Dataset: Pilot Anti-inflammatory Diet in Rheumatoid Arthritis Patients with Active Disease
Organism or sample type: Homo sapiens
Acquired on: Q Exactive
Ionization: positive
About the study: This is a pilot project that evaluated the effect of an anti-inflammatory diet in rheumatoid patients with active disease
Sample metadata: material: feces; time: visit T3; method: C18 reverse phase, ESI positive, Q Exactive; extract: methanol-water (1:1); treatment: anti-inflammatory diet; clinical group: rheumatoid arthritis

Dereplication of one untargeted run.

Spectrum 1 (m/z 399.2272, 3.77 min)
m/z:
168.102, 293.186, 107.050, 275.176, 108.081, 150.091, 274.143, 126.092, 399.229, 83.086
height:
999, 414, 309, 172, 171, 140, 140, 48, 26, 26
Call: C23H31N2O4+; most likely C23H30N2O4 as [M+H]+. No structure assigned. Confidence 0.85.
Fragment ions: 107.050: C7H7O+ | 108.081: C7H10N+ | 126.092: C7H12NO+ | 150.091: C9H12NO+ | 168.102: C9H14NO2+ | 275.176: C16H23N2O2+ | 293.186: C16H25N2O3+ | 399.229: C23H31N2O4+ (precursor)

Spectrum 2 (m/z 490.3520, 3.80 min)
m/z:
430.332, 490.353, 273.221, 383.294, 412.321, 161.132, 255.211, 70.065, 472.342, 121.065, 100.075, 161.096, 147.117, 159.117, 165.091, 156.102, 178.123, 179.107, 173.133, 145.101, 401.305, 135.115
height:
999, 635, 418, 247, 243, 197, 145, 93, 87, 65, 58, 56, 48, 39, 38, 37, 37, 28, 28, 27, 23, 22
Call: Composition C29H48NO5+; not identified further. Confidence 0.99.
Fragment ions: 70.065: C4H8N+ | 121.065: C8H9O+ | 147.117: C11H15+ | 161.096: C11H13O+ | 161.132: C12H17+ | 255.211: C19H27+ | 273.221: C19H29O+ | 383.294: C26H39O2+ | 412.321: C27H42NO2+ (loss of C2H6O3) | 430.332: C27H44NO3+ (loss of C2H4O2) | 472.342: C29H46NO4+ (loss of H2O) | 490.353: C29H48NO5+ (precursor)

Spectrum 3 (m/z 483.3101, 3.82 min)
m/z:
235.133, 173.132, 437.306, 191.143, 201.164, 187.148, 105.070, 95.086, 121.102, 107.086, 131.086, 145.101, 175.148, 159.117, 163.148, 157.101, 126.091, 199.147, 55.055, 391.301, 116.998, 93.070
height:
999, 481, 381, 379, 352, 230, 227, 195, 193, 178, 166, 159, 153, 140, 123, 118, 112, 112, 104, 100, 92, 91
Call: Composition C30H43O5+; not identified further. Confidence 0.99.
Fragment ions: 55.055: C4H7+ | 93.070: C7H9+ | 95.086: C7H11+ | 105.070: C8H9+ | 107.086: C8H11+ | 121.102: C9H13+ | 131.086: C10H11+ | 145.101: C11H13+ | 157.101: C12H13+ | 159.117: C12H15+ | 163.148: C12H19+ | 173.132: C13H17+ | 175.148: C13H19+ | 187.148: C14H19+ | 191.143: C13H19O+ | 201.164: C15H21+ | 235.133: C14H19O3+ | 391.301: C28H39O+ (loss of C2H4O4) | 437.306: C29H41O3+ (loss of CH2O2)

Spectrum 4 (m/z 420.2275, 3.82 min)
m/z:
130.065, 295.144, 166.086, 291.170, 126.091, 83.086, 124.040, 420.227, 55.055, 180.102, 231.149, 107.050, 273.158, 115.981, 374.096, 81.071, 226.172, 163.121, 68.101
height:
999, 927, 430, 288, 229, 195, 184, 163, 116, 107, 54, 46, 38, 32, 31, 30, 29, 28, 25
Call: Tentative composition C25H30N3O3+. Another ion of the same compound would help confirm this. Confidence 0.62.
Fragment ions: 55.055: C4H7+ | 83.086: C6H11+ | 107.050: C7H7O+ | 124.040: C6H6NO2+ | 126.091: C7H12NO+ | 130.065: C9H8N+ | 166.086: C9H12NO2+ | 180.102: C10H14NO2+ | 231.149: C14H19N2O+ | 291.170: C16H23N2O3+ | 295.144: C18H19N2O2+ | 420.227: C25H30N3O3+ (precursor)

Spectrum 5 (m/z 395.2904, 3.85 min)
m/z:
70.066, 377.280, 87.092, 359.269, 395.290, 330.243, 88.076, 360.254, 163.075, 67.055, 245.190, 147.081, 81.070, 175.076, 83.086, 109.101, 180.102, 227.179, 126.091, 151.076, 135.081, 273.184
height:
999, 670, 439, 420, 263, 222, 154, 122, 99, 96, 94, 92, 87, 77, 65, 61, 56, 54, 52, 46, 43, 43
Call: C22H39N2O4+; most likely C22H38N2O4 as [M+H]+. No structure assigned. Confidence 0.83.
Fragment ions: 67.055: C5H7+ | 70.066: C4H8N+ | 81.070: C6H9+ | 83.086: C6H11+ | 87.092: C4H11N2+ | 88.076: C4H10NO+ | 109.101: C8H13+ | 126.091: C7H12NO+ | 135.081: C9H11O+ | 147.081: C10H11O+ | 151.076: C9H11O2+ | 163.075: C10H11O2+ | 175.076: C11H11O2+ | 180.102: C10H14NO2+ | 245.190: C17H25O+ | 330.243: C21H32NO2+ (loss of CH7NO2) | 359.269: C22H35N2O2+ (loss of 2 H2O) | 360.254: C22H34NO3+ (loss of H2O + NH3) | 377.280: C22H37N2O3+ (loss of H2O) | 395.290: C22H39N2O4+ (precursor)

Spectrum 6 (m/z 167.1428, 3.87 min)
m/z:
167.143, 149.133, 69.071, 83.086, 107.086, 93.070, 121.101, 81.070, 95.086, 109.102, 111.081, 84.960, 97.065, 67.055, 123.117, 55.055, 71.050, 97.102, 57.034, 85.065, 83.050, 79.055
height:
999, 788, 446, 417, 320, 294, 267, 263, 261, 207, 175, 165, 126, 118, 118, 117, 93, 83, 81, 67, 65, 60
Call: Composition C11H19O+; not identified further. Confidence 1.00.
Fragment ions: 55.055: C4H7+ | 57.034: C3H5O+ | 67.055: C5H7+ | 69.071: C5H9+ (loss of C6H10O) | 71.050: C4H7O+ (loss of C7H12) | 79.055: C6H7+ (loss of C5H12O) | 81.070: C6H9+ (loss of C5H10O) | 83.050: C5H7O+ (loss of C6H12) | 83.086: C6H11+ (loss of C5H8O) | 85.065: C5H9O+ (loss of C6H10) | 93.070: C7H9+ (loss of C4H10O) | 95.086: C7H11+ (loss of C4H8O) | 97.065: C6H9O+ (loss of C5H10) | 97.102: C7H13+ (loss of C4H6O) | 107.086: C8H11+ (loss of C3H8O) | 109.102: C8H13+ (loss of C3H6O) | 111.081: C7H11O+ (loss of C4H8) | 121.101: C9H13+ (loss of C2H6O) | 123.117: C9H15+ (loss of C2H4O) | 149.133: C11H17+ (loss of H2O) | 167.143: C11H19O+ (precursor)

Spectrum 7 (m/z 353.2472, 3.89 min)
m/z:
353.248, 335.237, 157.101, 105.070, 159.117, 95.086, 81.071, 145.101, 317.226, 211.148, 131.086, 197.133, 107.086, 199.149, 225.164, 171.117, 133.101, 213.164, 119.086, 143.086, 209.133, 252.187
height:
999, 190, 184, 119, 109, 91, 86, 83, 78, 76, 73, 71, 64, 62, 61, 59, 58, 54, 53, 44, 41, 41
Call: Composition C24H33O2+; not identified further. May be an in-source fragment. Confidence 0.99.
Fragment ions: 81.071: C6H9+ | 95.086: C7H11+ | 105.070: C8H9+ | 107.086: C8H11+ | 119.086: C9H11+ | 131.086: C10H11+ | 133.101: C10H13+ | 143.086: C11H11+ | 145.101: C11H13+ | 157.101: C12H13+ | 159.117: C12H15+ | 171.117: C13H15+ | 197.133: C15H17+ | 199.149: C15H19+ | 209.133: C16H17+ | 211.148: C16H19+ | 213.164: C16H21+ | 225.164: C17H21+ | 252.187: C19H24+• | 335.237: C24H31O+ (loss of H2O) | 353.248: C24H33O2+ (precursor)

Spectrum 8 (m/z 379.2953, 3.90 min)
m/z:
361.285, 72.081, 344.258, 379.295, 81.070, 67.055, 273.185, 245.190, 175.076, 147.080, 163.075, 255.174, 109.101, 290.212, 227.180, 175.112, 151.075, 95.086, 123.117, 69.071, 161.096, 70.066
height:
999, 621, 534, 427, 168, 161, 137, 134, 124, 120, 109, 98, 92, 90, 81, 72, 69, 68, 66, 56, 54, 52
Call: C22H39N2O3+; most likely C22H38N2O3 as [M+H]+. No structure assigned. Confidence 0.72.
Fragment ions: 67.055: C5H7+ | 69.071: C5H9+ | 70.066: C4H8N+ | 72.081: C4H10N+ | 81.070: C6H9+ | 95.086: C7H11+ | 109.101: C8H13+ | 123.117: C9H15+ | 147.080: C10H11O+ | 151.075: C9H11O2+ | 161.096: C11H13O+ | 163.075: C10H11O2+ | 175.076: C11H11O2+ | 175.112: C12H15O+ | 245.190: C17H25O+ | 290.212: C18H28NO2+ (loss of C4H11NO) | 344.258: C22H34NO2+ (loss of H2O + NH3) | 361.285: C22H37N2O2+ (loss of H2O) | 379.295: C22H39N2O3+ (precursor)

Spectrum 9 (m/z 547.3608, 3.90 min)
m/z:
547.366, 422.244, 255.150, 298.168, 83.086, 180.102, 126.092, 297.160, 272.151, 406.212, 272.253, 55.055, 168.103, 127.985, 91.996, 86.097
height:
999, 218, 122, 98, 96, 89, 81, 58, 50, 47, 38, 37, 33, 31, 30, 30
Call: Unassigned.

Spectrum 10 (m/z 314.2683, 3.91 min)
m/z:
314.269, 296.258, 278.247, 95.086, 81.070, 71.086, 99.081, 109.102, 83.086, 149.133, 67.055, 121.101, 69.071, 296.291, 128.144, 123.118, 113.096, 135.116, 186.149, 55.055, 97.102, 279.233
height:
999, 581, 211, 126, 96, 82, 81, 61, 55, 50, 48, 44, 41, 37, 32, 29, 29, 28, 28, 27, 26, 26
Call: Composition C18H36NO3+; not identified further. Confidence 0.99.
Fragment ions: 55.055: C4H7+ | 67.055: C5H7+ | 69.071: C5H9+ | 71.086: C5H11+ | 81.070: C6H9+ | 83.086: C6H11+ | 95.086: C7H11+ | 97.102: C7H13+ | 99.081: C6H11O+ | 109.102: C8H13+ | 113.096: C7H13O+ | 121.101: C9H13+ | 123.118: C9H15+ | 128.144: C8H18N+ | 135.116: C10H15+ | 149.133: C11H17+ | 186.149: C10H20NO2+ | 279.233: C18H31O2+ (loss of H2O + NH3) | 296.258: C18H34NO2+ (loss of H2O) | 314.269: C18H36NO3+ (precursor)

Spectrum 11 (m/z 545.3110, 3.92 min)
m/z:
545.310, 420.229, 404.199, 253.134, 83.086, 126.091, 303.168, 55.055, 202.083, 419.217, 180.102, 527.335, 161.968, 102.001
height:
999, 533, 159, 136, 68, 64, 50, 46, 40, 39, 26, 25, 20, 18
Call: Unknown.

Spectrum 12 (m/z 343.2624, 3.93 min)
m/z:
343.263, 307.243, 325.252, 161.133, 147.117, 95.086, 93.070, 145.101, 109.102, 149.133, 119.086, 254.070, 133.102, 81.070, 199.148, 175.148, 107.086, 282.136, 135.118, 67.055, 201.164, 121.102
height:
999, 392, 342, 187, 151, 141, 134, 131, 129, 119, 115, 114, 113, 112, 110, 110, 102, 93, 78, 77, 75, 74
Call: Composition C23H35O2+; not identified further. Confidence 0.98.
Fragment ions: 67.055: C5H7+ | 81.070: C6H9+ | 93.070: C7H9+ | 95.086: C7H11+ | 107.086: C8H11+ | 109.102: C8H13+ | 119.086: C9H11+ | 121.102: C9H13+ | 133.102: C10H13+ | 135.118: C10H15+ | 145.101: C11H13+ | 147.117: C11H15+ | 149.133: C11H17+ | 161.133: C12H17+ | 175.148: C13H19+ | 199.148: C15H19+ | 201.164: C15H21+ | 307.243: C23H31+ (loss of 2 H2O) | 325.252: C23H33O+ (loss of H2O) | 343.263: C23H35O2+ (precursor)
Ranked candidates: 0.36 CC12CCC(O)CC1CCC1C2CCC23CC4CC4C(=O)C2CCC13 as [M+H]+ | 0.11 CC12CCC(O)CC1CCC1C2CCC2(C)C(c3ccoc3)CCC12 as [M+H]+ | 0.04 CC12CCC3C(C(=O)CC4CCCCC43C)C1CCC2CCCC(=O)O as [M+H-H2O]+ | 0.03 CC12CCC(O)CC1CCC1C2CCC2(C)C(C3CCC(=O)O3)CCC12 as [M+H-H2O]+ | 0.46 not listed

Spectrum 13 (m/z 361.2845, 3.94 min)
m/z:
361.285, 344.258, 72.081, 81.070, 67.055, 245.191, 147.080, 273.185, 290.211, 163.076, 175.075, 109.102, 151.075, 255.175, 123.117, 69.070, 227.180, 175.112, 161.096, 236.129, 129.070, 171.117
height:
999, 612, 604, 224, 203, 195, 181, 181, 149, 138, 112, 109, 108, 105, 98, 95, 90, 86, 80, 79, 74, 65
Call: Composition C22H37N2O2+; not identified further. Confidence 0.99.
Fragment ions: 67.055: C5H7+ | 69.070: C5H9+ | 72.081: C4H10N+ | 81.070: C6H9+ | 109.102: C8H13+ | 123.117: C9H15+ | 129.070: C10H9+ | 147.080: C10H11O+ | 151.075: C9H11O2+ | 161.096: C11H13O+ | 163.076: C10H11O2+ | 171.117: C13H15+ | 175.075: C11H11O2+ | 175.112: C12H15O+ | 227.180: C17H23+ | 245.191: C17H25O+ | 273.185: C18H25O2+ (loss of C4H12N2) | 290.211: C18H28NO2+ (loss of C4H9N) | 344.258: C22H34NO2+ (loss of NH3) | 361.285: C22H37N2O2+ (precursor)

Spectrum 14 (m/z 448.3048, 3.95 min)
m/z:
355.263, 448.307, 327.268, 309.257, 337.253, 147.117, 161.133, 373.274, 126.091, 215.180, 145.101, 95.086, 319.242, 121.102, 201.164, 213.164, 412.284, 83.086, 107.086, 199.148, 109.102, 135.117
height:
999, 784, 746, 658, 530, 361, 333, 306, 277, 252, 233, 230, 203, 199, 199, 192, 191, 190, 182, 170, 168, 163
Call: C26H42NO5+; most likely C26H41NO5 as [M+H]+. No structure assigned. Class: Steroids and steroid derivatives. Confidence 0.90.
Fragment ions: 83.086: C6H11+ | 95.086: C7H11+ | 107.086: C8H11+ | 109.102: C8H13+ | 121.102: C9H13+ | 126.091: C7H12NO+ | 135.117: C10H15+ | 145.101: C11H13+ | 147.117: C11H15+ | 161.133: C12H17+ | 199.148: C15H19+ | 201.164: C15H21+ | 213.164: C16H21+ | 215.180: C16H23+ | 319.242: C24H31+ | 327.268: C23H35O+ | 337.253: C24H33O+ | 355.263: C24H35O2+ (loss of C2H7NO3) | 373.274: C24H37O3+ (loss of C2H5NO2) | 448.307: C26H42NO5+ (precursor)
Ranked candidates for C26H41NO5 [M+H]+: 0.12 CC(CCC(=O)NCC(=O)O)C1CCC2C3CCC4CC(O)CCC4(C)C3CC(=O)C12C (in silico) | 0.88 not listed

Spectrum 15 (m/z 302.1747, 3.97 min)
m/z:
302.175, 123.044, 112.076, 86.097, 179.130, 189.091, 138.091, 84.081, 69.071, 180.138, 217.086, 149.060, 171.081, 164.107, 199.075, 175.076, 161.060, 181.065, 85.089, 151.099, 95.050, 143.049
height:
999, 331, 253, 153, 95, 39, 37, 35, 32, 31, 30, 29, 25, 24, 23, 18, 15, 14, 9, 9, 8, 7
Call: C18H24NO3+; most likely C18H23NO3 as [M+H]+. No structure assigned. Confidence 0.95.
Fragment ions: 69.071: C5H9+ | 84.081: C5H10N+ | 86.097: C5H12N+ | 112.076: C6H10NO+ | 123.044: C7H7O2+ | 138.091: C8H12NO+ | 149.060: C9H9O2+ | 161.060: C10H9O2+ | 164.107: C10H14NO+ | 171.081: C12H11O+ | 175.076: C11H11O2+ | 179.130: C11H17NO+• | 180.138: C11H18NO+ | 189.091: C12H13O2+ | 199.075: C13H11O2+ | 217.086: C13H13O3+ (loss of C5H11N) | 302.175: C18H24NO3+ (precursor)
Ranked candidates for C18H23NO3 [M+H]+: 0.19 O=C(C=CC=CCCc1ccc(O)c(O)c1)N1CCCCC1 (in silico) | 0.81 not listed

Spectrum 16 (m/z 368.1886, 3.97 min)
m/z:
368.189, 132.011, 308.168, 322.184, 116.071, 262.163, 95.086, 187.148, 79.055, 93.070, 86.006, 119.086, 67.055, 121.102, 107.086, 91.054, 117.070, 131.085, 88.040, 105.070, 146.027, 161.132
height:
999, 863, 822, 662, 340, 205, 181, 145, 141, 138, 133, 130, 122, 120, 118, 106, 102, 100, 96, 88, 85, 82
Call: C19H30NO4S+; most likely C19H29NO4S as [M+H]+. No structure assigned. Confidence 0.91.
Fragment ions: 67.055: C5H7+ | 79.055: C6H7+ | 86.006: C3H4NS+ | 88.040: C3H6NO2+ | 91.054: C7H7+ | 93.070: C7H9+ | 95.086: C7H11+ | 105.070: C8H9+ | 107.086: C8H11+ | 116.071: C5H10NO2+ | 117.070: C9H9+ | 119.086: C9H11+ | 121.102: C9H13+ | 131.085: C10H11+ | 132.011: C4H6NO2S+ | 146.027: C5H8NO2S+ | 161.132: C12H17+ | 187.148: C14H19+ | 262.163: C16H24NS+ | 308.168: C17H26NO2S+ (loss of C2H4O2) | 322.184: C18H28NO2S+ (loss of CH2O2) | 368.189: C19H30NO4S+ (precursor)

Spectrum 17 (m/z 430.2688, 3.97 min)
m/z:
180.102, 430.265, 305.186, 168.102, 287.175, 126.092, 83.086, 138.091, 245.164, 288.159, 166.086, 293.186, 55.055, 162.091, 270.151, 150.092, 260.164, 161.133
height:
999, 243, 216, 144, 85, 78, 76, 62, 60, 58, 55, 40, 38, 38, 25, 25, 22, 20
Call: Composition C24H36N3O4+; not identified further. Confidence 0.96.
Fragment ions: 83.086: C6H11+ | 126.092: C7H12NO+ | 138.091: C8H12NO+ | 166.086: C9H12NO2+ | 168.102: C9H14NO2+ | 180.102: C10H14NO2+ | 245.164: C15H21N2O+ | 287.175: C17H23N2O2+ | 305.186: C17H25N2O3+

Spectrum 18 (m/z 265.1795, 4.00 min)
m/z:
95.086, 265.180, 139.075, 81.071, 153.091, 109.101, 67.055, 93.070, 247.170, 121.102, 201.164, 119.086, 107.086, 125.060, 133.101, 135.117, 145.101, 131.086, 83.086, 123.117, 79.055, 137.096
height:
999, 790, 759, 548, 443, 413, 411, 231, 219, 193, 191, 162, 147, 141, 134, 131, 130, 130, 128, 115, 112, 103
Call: Composition C16H25O3+; not identified further. Confidence 1.00.
Fragment ions: 67.055: C5H7+ | 79.055: C6H7+ | 81.071: C6H9+ | 83.086: C6H11+ | 93.070: C7H9+ | 95.086: C7H11+ | 107.086: C8H11+ | 109.101: C8H13+ | 119.086: C9H11+ | 121.102: C9H13+ | 123.117: C9H15+ | 125.060: C7H9O2+ | 131.086: C10H11+ | 133.101: C10H13+ | 135.117: C10H15+ | 137.096: C9H13O+ | 139.075: C8H11O2+ | 145.101: C11H13+ | 153.091: C9H13O2+ | 201.164: C15H21+ (loss of CH2O2 + H2O) | 247.170: C16H23O2+ (loss of H2O) | 265.180: C16H25O3+ (precursor)

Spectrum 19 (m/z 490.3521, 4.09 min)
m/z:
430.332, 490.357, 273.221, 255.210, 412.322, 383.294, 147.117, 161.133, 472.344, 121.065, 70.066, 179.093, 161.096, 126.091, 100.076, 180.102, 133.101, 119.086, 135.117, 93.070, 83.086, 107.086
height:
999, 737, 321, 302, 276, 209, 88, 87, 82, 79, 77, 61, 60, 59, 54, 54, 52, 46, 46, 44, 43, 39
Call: No annotation.

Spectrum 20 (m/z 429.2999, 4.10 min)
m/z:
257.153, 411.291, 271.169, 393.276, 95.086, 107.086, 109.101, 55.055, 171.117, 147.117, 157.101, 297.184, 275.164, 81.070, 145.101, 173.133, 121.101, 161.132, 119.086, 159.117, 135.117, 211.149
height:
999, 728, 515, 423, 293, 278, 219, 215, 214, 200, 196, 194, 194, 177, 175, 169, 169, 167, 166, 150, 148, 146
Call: Composition C27H41O4+; not identified further. Confidence 0.99.
Fragment ions: 55.055: C4H7+ | 81.070: C6H9+ | 95.086: C7H11+ | 107.086: C8H11+ | 109.101: C8H13+ | 119.086: C9H11+ | 121.101: C9H13+ | 135.117: C10H15+ | 145.101: C11H13+ | 147.117: C11H15+ | 157.101: C12H13+ | 159.117: C12H15+ | 161.132: C12H17+ | 171.117: C13H15+ | 173.133: C13H17+ | 211.149: C16H19+ | 257.153: C17H21O2+ | 271.169: C18H23O2+ | 275.164: C17H23O3+ | 297.184: C20H25O2+ | 411.291: C27H39O3+ (loss of H2O)

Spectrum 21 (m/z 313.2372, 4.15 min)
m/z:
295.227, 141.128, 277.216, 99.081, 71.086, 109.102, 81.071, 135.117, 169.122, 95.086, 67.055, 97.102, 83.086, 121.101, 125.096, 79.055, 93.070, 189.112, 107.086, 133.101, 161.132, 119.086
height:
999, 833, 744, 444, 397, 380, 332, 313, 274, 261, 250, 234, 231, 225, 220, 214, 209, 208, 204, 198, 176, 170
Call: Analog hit: FA 18:2;O3 | [M+H-H2O]+ | delta +2.0157 | +H2. Ion formula C18H33O4+. The formula is firmer than the structure.
Fragment ions: 67.055: C5H7+ | 71.086: C5H11+ | 79.055: C6H7+ | 81.071: C6H9+ | 83.086: C6H11+ | 93.070: C7H9+ | 95.086: C7H11+ | 97.102: C7H13+ | 99.081: C6H11O+ | 107.086: C8H11+ | 109.102: C8H13+ | 119.086: C9H11+ | 121.101: C9H13+ | 125.096: C8H13O+ | 133.101: C10H13+ | 135.117: C10H15+ | 161.132: C12H17+ | 277.216: C18H29O2+ (loss of 2 H2O) | 295.227: C18H31O3+ (loss of H2O)

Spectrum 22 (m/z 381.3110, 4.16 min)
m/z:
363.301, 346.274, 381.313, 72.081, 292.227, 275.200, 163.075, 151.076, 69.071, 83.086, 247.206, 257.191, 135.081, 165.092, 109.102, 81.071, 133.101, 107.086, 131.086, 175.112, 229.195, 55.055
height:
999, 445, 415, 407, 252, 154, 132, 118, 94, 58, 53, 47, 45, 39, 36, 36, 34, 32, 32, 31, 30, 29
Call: Composition C22H41N2O3+; not identified further. Confidence 0.98.
Fragment ions: 69.071: C5H9+ | 72.081: C4H10N+ | 83.086: C6H11+ | 135.081: C9H11O+ | 151.076: C9H11O2+ | 163.075: C10H11O2+ | 247.206: C17H27O+ | 292.227: C18H30NO2+ (loss of C4H11NO) | 346.274: C22H36NO2+ (loss of H2O + NH3) | 363.301: C22H39N2O2+ (loss of H2O) | 381.313: C22H41N2O3+ (precursor)

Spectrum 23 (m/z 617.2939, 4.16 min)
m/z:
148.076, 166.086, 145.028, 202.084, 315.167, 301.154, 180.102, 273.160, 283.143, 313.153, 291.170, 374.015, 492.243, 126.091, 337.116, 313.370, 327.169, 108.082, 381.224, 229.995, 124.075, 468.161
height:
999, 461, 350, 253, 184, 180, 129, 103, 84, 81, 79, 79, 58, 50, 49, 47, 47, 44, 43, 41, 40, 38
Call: No confident match or formula.

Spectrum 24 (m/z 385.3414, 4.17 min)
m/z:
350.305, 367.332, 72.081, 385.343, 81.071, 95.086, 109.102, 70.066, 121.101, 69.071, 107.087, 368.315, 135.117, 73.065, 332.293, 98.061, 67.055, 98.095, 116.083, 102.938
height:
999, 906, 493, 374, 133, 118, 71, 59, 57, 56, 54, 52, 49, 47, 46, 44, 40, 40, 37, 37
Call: C22H45N2O3+; most likely C22H44N2O3 as [M+H]+. No structure assigned. Confidence 0.96.
Fragment ions: 69.071: C5H9+ | 70.066: C4H8N+ | 72.081: C4H10N+ | 73.065: C4H9O+ | 81.071: C6H9+ | 95.086: C7H11+ | 98.061: C5H8NO+ | 107.087: C8H11+ | 109.102: C8H13+ | 121.101: C9H13+ | 135.117: C10H15+ | 350.305: C22H40NO2+ (loss of H2O + NH3) | 367.332: C22H43N2O2+ (loss of H2O) | 368.315: C22H42NO3+ (loss of NH3) | 385.343: C22H45N2O3+ (precursor)

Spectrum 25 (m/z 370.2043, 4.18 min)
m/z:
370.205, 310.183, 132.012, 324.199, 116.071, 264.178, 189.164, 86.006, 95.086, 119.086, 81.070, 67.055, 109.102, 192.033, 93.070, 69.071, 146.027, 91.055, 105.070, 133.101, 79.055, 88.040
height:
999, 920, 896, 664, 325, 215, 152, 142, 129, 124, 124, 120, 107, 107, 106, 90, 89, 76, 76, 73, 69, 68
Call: C19H32NO4S+; most likely C19H31NO4S as [M+H]+. No structure assigned. Confidence 0.88.
Fragment ions: 67.055: C5H7+ | 69.071: C5H9+ | 79.055: C6H7+ | 81.070: C6H9+ | 86.006: C3H4NS+ | 88.040: C3H6NO2+ | 91.055: C7H7+ | 93.070: C7H9+ | 95.086: C7H11+ | 105.070: C8H9+ | 109.102: C8H13+ | 116.071: C5H10NO2+ | 119.086: C9H11+ | 132.012: C4H6NO2S+ | 133.101: C10H13+ | 146.027: C5H8NO2S+ | 189.164: C14H21+ | 192.033: C6H10NO4S+ | 264.178: C16H26NS+ | 310.183: C17H28NO2S+ (loss of C2H4O2) | 324.199: C18H30NO2S+ (loss of CH2O2) | 370.205: C19H32NO4S+ (precursor)
